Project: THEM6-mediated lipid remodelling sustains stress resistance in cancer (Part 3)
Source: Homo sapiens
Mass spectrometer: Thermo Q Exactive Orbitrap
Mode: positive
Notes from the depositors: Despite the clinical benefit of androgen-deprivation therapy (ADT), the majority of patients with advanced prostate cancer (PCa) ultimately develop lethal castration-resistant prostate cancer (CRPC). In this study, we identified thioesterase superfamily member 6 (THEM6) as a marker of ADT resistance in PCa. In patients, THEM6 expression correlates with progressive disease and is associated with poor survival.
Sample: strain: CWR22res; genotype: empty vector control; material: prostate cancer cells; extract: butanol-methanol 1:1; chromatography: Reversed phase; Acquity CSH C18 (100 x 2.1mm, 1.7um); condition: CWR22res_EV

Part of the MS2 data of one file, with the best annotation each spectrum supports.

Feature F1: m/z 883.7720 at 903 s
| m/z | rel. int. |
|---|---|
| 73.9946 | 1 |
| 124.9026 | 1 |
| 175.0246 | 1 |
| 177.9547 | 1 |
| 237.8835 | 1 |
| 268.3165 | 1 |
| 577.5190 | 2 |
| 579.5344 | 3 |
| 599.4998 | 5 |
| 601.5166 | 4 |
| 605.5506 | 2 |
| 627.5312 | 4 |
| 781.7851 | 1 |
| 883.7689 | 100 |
C55H104NaO6+; most likely C55H104O6 as [M+Na]+. No structure assigned. Class: Glycerolipids.
Peak assignments: 883.7689: precursor; 627.5312: C39H72NaO4+; 605.5506: C39H73O4+; 599.4998: C37H68NaO4+; 579.5344: C37H71O4+; 577.5190: C37H69O4+

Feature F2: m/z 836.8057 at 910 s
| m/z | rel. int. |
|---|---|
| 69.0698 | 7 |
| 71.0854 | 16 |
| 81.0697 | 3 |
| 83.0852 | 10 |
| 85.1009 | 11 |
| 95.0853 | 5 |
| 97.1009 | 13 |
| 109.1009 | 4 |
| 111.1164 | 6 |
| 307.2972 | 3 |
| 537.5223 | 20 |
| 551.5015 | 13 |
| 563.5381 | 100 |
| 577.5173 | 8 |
C53H106NO5+; most likely C53H102O5 as [M+NH4]+. No structure assigned.
Peak assignments: 563.5381: C37H71O3+; 551.5015: C35H67O4+; 537.5223: C35H69O3+; 111.1164: C8H15+; 97.1009: C7H13+; 95.0853: C7H11+; 85.1009: C6H13+; 83.0852: C6H11+; 71.0854: C5H11+; 69.0698: C5H9+

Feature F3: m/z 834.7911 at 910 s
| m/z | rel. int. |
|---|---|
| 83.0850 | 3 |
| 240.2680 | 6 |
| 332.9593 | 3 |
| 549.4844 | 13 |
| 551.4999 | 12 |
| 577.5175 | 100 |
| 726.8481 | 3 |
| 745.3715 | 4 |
Ion formula probably C53H104NO5+.
Peak assignments: 577.5175: C37H69O4+; 551.4999: C35H67O4+; 549.4844: C35H65O4+; 240.2680: C16H34N+

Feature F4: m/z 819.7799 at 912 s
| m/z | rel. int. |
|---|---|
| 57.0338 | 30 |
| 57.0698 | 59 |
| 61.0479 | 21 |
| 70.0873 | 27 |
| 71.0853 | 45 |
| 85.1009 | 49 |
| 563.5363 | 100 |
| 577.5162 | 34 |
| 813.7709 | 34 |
C53H103O5+; most likely C53H102O5 as [M+H]+. No structure assigned.
Peak assignments: 577.5162: C37H69O4+; 563.5363: C37H71O3+; 85.1009: C6H13+; 71.0853: C5H11+; 57.0698: C4H9+; 57.0338: C3H5O+

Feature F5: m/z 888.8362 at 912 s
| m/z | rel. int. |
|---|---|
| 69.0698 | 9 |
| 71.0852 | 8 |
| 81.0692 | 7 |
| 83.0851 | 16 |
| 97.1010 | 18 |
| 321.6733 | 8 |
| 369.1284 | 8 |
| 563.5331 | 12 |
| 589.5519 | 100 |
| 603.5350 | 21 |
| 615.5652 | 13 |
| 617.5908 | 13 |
C57H106O5, [M+NH4]+: TG O-54:3 or an isomer (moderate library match).
Peak assignments: 603.5350: C39H71O4+; 589.5519: C39H73O3+; 97.1010: C7H13+; 83.0851: C6H11+; 81.0692: C6H9+; 71.0852: C5H11+

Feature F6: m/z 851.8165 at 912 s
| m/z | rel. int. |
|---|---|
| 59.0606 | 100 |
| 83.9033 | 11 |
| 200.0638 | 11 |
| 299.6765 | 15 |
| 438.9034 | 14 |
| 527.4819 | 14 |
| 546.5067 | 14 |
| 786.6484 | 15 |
Ion formula C53H107N2O5+; adduct and structure open. This ion alone may not settle the call.
Peak assignments: 546.5067: C32H68NO5+; 59.0606: C2H7N2+

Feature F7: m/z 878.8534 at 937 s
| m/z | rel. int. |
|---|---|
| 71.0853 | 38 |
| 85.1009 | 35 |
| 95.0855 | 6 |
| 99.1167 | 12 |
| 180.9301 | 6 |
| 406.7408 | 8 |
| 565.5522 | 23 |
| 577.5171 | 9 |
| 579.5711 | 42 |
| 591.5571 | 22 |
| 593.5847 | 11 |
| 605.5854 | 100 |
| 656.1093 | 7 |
Ion formula C56H112NO5+; adduct and structure open.
Peak assignments: 605.5854: C40H77O3+; 593.5847: C39H77O3+; 579.5711: C38H75O3+; 565.5522: C37H73O3+; 99.1167: C7H15+; 95.0855: C7H11+; 85.1009: C6H13+; 71.0853: C5H11+

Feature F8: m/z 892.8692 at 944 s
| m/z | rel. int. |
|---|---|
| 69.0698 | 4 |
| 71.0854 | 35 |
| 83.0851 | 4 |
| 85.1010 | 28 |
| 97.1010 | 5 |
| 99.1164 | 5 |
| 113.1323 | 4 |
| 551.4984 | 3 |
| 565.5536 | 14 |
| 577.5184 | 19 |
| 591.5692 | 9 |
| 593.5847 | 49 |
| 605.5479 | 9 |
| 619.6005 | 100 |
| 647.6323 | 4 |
Ion formula probably C57H114NO5+.
Peak assignments: 619.6005: C41H79O3+; 593.5847: C39H77O3+; 591.5692: C39H75O3+; 565.5536: C37H73O3+; 99.1164: C7H15+; 97.1010: C7H13+; 85.1010: C6H13+; 83.0851: C6H11+; 71.0854: C5H11+

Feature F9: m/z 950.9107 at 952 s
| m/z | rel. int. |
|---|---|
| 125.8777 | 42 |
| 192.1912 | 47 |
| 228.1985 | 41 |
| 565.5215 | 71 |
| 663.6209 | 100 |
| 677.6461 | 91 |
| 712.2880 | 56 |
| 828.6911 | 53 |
triacylglycerol; TG 57:0; C60H116O6; [M+NH4]+.

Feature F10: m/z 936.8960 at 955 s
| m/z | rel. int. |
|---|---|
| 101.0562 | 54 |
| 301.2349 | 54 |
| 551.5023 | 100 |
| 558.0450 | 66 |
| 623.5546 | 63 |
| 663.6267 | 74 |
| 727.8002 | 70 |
[M+NH4]+ of TG 56:0, C59H114O6 (rule-based lipid annotation). Only the total of carbons and double bonds is known.
Peak assignments: 727.8002: C52H103+; 663.6267: C43H83O4+; 551.5023: C35H67O4+; 301.2349: C17H33O4+

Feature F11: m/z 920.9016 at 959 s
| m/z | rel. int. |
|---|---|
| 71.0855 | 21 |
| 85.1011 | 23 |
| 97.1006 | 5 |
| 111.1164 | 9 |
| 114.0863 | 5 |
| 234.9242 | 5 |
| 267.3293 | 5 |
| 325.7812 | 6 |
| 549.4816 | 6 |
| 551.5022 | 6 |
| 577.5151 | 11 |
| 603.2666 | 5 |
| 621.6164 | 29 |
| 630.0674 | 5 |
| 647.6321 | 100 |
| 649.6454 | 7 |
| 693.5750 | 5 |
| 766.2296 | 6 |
Ion formula probably C59H118NO5+.
Peak assignments: 649.6454: C43H85O3+; 647.6321: C43H83O3+; 621.6164: C41H81O3+; 551.5022: C35H67O4+; 111.1164: C8H15+; 97.1006: C7H13+; 85.1011: C6H13+; 71.0855: C5H11+

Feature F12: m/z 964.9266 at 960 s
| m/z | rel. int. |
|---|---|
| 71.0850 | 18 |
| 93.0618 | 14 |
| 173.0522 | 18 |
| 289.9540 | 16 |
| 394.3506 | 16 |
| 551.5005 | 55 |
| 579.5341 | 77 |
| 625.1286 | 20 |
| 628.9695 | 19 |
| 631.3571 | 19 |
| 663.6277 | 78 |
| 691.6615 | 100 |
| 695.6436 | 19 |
Lipid: TG 58:0 (C61H118O6, [M+NH4]+). Sum composition; the individual chains are not resolved.
Peak assignments: 663.6277: C43H83O4+; 579.5341: C37H71O4+; 551.5005: C35H67O4+; 71.0850: C5H11+

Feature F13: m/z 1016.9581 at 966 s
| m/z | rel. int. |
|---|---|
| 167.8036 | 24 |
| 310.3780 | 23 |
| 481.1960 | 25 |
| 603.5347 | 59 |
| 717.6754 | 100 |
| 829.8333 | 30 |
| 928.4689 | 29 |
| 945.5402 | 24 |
Level 3: TG 62:2 | C65H122O6 | [M+NH4]+.
Peak assignments: 829.8333: C56H109O3+ (C9H17NO3 lost); 717.6754: C47H89O4+; 603.5347: C39H71O4+

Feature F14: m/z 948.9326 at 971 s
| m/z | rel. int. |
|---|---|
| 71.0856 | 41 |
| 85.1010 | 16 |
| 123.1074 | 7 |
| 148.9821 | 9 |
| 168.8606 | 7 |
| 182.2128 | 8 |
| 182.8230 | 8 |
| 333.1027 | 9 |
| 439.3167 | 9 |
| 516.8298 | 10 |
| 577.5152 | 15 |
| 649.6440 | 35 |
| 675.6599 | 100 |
C61H122NO5+; most likely C61H118O5 as [M+NH4]+. No structure assigned.
Peak assignments: 675.6599: C45H87O3+; 649.6440: C43H85O3+; 85.1010: C6H13+; 71.0856: C5H11+

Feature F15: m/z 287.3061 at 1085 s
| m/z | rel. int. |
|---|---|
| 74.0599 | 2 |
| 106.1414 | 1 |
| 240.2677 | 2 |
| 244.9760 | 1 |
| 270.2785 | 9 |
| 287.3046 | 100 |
Precursor ion composition C17H39N2O+; no structure assigned.
Peak assignments: 287.3046: precursor; 270.2785: C17H36NO+ (NH3 lost); 240.2677: C16H34N+ (CH5NO lost); 74.0599: C3H8NO+
